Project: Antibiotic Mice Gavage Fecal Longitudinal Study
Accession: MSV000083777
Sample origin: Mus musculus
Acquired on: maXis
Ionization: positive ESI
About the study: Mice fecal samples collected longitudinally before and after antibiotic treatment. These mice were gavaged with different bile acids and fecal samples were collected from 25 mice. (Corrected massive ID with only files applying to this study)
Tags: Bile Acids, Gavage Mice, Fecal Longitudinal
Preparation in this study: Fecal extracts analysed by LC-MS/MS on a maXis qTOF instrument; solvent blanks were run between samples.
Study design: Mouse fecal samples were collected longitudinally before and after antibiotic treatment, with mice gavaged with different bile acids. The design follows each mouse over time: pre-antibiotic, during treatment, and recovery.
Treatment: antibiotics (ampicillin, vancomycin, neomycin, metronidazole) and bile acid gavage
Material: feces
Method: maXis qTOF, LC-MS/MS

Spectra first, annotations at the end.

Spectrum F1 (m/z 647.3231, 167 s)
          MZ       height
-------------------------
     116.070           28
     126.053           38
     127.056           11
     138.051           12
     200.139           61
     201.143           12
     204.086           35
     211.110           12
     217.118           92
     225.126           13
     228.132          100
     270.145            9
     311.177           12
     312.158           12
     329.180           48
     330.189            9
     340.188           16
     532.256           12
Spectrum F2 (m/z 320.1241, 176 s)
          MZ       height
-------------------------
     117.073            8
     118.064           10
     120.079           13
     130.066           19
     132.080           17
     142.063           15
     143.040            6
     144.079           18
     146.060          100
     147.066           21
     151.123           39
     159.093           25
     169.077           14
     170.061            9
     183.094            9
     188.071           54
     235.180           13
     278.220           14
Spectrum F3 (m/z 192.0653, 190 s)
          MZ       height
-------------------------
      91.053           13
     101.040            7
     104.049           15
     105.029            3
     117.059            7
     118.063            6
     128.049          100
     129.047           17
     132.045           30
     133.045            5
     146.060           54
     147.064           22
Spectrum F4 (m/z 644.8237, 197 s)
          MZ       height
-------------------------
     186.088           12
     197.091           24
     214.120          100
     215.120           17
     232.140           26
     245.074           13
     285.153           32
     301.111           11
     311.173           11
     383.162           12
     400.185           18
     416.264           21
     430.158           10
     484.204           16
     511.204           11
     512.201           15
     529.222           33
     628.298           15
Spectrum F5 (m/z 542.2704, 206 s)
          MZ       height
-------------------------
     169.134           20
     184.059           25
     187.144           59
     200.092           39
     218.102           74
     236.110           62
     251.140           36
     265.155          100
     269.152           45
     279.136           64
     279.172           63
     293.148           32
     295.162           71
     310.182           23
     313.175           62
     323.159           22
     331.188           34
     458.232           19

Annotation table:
F1 (647.3231): Ion C27H47N6O12+, likely [M+H]+ of C27H46N6O12; structure open. (p = 0.95).
Structure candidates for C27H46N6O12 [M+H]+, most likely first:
- 0.14 CC(=O)NC1C(NC(=O)CC(N)C(=O)NC(CC(C)C)C(=O)NC(C(=O)N2CCCC2C(=O)O)C(C)O)OC(CO)C(O)C1O (in silico)
- 0.86 something else
F2 (320.1241): Ion C15H18N3O5+, likely [M+H]+ of C15H17N3O5; structure open. Likely class: Carboxylic acids and derivatives.
F3 (192.0653): Composition C10H10NO3+; not identified further. Another ion of the same compound would help confirm this.
F4 (644.8237): Unknown.
F5 (542.2704): Ion C25H40N3O10+, likely [M+H]+ of C25H39N3O10; structure open. Likely class: Carboxylic acids and derivatives. (p = 0.91).
Structure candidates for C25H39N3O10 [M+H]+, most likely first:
- 0.18 CC(C)CC(NC(=O)C(NCC(=O)C(O)C(O)C(O)CO)C(C)O)C(=O)NC(Cc1ccccc1)C(=O)O (in silico)
- 0.03 CCC(C)C(NC(=O)C(NCC(=O)C(O)C(O)C(O)CO)C(C)O)C(=O)NC(Cc1ccccc1)C(=O)O (in silico)
- 0.79 something else
